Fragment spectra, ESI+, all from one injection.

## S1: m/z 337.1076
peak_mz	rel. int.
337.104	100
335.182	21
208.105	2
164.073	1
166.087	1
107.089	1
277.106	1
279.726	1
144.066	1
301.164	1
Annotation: No confident match or formula. tR 3.7 min.

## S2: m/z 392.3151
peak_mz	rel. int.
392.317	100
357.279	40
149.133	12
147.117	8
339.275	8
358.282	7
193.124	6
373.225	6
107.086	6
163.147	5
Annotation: Composition C24H42NO3+; not identified further. Confidence 0.98. tR 3.8 min.
Peaks: 107.086 C8H11+; 147.117 C11H15+; 149.133 C11H17+; 193.124 C12H17O2+; 357.279 C24H37O2+ loss of H2O + NH3; 392.317 precursor
Chance of each structure: 0.14 CC(CCC(=O)O)C1CCC2C3C(O)CC4CC(N)CCC4(C)C3CCC12C as [M+H]+; 0.05 CC(CCC(=O)O)C1CCC2C3CCC4CCCCC4(C)C3CC(=O)C12C as [M+NH4]+; 0.04 CC(CCC(=O)O)C1CCC2C3CCC4CC(O)CCC4(C)C3(N)CCC12C as [M+H]+; 0.77 not listed

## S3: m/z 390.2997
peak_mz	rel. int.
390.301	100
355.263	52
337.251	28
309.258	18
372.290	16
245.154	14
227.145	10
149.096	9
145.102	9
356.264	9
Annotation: Composition C24H40NO3+; not identified further. Confidence 0.98. tR 3.8 min.
Peaks: 145.102 C11H13+; 149.096 C10H13O+; 245.154 C16H21O2+; 309.258 C23H33+ loss of CH7NO3; 337.251 C24H33O+ loss of 2 H2O + NH3; 355.263 C24H35O2+ loss of H2O + NH3; 372.290 C24H38NO2+ loss of H2O; 390.301 precursor

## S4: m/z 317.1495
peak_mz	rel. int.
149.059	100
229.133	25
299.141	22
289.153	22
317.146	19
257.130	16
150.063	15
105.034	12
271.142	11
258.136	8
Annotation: Ion C17H21N2O4+, likely [M+H]+ of C17H20N2O4; structure open. Confidence 0.76. tR 3.9 min.
Peaks: 105.034 C7H5O+; 149.059 C9H9O2+; 229.133 C14H17N2O+ loss of C3H4O3; 257.130 C15H17N2O2+ loss of C2H4O2; 299.141 C17H19N2O3+ loss of H2O

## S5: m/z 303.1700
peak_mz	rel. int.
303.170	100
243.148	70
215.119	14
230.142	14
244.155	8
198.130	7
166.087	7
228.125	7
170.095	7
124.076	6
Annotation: Composition C17H23N2O3+; not identified further. Likely class: Tetrapyrroles and derivatives. May be an in-source fragment. Confidence 0.99. tR 4.1 min.
Peaks: 124.076 C7H10NO+; 166.087 C9H12NO2+; 215.119 C13H15N2O+ loss of C4H8O2; 230.142 C14H18N2O+•; 243.148 C15H19N2O+ loss of C2H4O2; 303.170 precursor

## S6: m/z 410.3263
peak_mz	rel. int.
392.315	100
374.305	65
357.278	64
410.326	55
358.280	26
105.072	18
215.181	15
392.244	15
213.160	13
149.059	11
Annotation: Composition C24H44NO4+; not identified further. Confidence 0.98. tR 4.1 min.
Peaks: 149.059 C9H9O2+; 357.278 C24H37O2+ loss of 2 H2O + NH3; 374.305 C24H40NO2+ loss of 2 H2O; 392.315 C24H42NO3+ loss of H2O; 410.326 precursor
Chance of each structure for C24H40O4 [M+NH4]+: 0.12 Hyodeoxycholic acid, CC(CCC(=O)O)C1CCC2C3CC(O)C4CC(O)CCC4(C)C3CCC12C; 0.88 not listed

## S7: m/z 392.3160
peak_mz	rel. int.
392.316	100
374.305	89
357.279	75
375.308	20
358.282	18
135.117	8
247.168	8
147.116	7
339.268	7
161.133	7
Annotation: Composition C24H42NO3+; not identified further. Likely class: Steroids and steroid derivatives. Confidence 1.00. tR 4.2 min.
Peaks: 135.117 C10H15+; 147.116 C11H15+; 161.133 C12H17+; 339.268 C24H35O+ loss of 2 H2O + NH3; 357.279 C24H37O2+ loss of H2O + NH3; 374.305 C24H40NO2+ loss of H2O; 392.316 precursor

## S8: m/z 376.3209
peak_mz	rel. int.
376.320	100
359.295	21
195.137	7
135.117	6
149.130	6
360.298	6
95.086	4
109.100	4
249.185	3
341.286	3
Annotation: Composition C24H42NO2+; not identified further. Confidence 1.00. tR 4.6 min.
Peaks: 95.086 C7H11+; 135.117 C10H15+; 195.137 C12H19O2+; 249.185 C16H25O2+; 341.286 C24H37O+ loss of H2O + NH3; 359.295 C24H39O2+ loss of NH3; 376.320 precursor

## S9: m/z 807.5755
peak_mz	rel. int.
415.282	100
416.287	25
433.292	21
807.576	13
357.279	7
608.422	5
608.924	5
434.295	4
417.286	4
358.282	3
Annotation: Composition C48H80NaO8+; not identified further. Likely class: Steroids and steroid derivatives. Confidence 1.00. tR 5.2 min.
Peaks: 357.279 C24H37O2+; 807.576 precursor

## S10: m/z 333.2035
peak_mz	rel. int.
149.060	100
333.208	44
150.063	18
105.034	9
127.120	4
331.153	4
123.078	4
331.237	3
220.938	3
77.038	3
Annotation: Ion C18H30NaO4+, likely [M+Na]+ of C18H30O4; structure open. Another ion of the same compound would help confirm this. Confidence 0.91. tR 5.5 min.
Peaks: 105.034 C7H5O+; 149.060 C9H9O2+

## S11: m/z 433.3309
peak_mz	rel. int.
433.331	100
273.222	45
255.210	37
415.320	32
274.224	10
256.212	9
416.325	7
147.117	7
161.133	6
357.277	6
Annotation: Composition C27H45O4+; not identified further. Confidence 1.00. tR 6.3 min.
Peaks: 147.117 C11H15+; 161.133 C12H17+; 255.210 C19H27+; 273.222 C19H29O+; 357.277 C24H37O2+ loss of C3H8O2; 415.320 C27H43O3+ loss of H2O; 433.331 precursor

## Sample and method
Source: Homo sapiens
Instrument: maXis
Material: feces
Title: Danone fermentation study
Keywords: fecal, fermentation, fermented foods
Repository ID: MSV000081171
